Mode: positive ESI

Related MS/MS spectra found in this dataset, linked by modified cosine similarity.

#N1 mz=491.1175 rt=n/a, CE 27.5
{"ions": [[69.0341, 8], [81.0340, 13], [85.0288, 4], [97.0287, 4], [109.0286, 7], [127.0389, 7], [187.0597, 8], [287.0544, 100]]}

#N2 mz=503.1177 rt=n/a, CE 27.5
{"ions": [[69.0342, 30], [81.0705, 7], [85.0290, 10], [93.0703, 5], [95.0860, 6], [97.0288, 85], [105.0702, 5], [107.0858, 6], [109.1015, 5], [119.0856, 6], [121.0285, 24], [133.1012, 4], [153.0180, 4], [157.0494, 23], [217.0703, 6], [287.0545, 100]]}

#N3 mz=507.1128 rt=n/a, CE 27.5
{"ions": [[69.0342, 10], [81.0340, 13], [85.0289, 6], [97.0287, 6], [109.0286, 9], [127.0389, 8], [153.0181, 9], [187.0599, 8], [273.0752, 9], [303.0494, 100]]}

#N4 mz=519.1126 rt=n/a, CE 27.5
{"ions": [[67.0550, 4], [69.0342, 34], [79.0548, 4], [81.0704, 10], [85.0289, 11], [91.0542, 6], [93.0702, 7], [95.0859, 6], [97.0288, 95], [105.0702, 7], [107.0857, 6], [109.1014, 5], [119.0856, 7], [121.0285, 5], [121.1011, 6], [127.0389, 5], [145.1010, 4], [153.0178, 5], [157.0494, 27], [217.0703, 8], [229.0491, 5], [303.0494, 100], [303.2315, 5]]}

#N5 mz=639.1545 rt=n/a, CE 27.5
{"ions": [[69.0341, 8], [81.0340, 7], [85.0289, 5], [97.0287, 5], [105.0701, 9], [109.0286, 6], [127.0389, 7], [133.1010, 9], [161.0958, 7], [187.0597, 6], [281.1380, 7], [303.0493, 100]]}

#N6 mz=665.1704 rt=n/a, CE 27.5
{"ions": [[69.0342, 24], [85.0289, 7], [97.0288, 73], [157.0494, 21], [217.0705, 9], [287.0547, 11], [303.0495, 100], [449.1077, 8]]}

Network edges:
N3 = N1 +O (15.9953)
N5 = N3 +C5H8O4 (132.0417)
N4 = N3 +C (11.9998)
N4 = N2 +O (15.9949)
N6 = N4 +C6H10O4 (146.0578)

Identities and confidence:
N3: Level 3: C23H22O13 | [M+H]+ | Quercetin-3-O-glucosyl-6''-acetate or isomer | c1(O)cc(-c2oc3cc(O)cc(O)c3c(=O)c2OC2OC(COC(C)=O)C(O)C(O)C2O)ccc1O
N1: [M+H]+ of C23H22O12. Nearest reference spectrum kaempferol-O-acetylhexoside, CC(=O)OCC1OC(Oc2c(-c3ccc(O)cc3)oc3cc(O)cc(O)c3c2=O)C(O)C(O)C1O; the fit is partial, so an isomer is as likely.
N5: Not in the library, but it fragments like Quercetin 3-O-sophoroside (O=c1c(OC2OC(CO)C(O)C(O)C2OC2OC(CO)C(O)C(O)C2O)c(-c2ccc(O)c(O)c2)oc2cc(O)cc(O)c12) offset by +12.0000 = +C. So [M+H]+ of C28H30O17. The scaffold is a hypothesis.
N4: C24H23O13+; most likely C24H22O13 as [M+H]+. No structure assigned.
N2: Composition C24H23O12+; not identified further.
N6: C30H33O17+; most likely C30H32O17 as [M+H]+. No structure assigned. Likely class: Flavonoids.
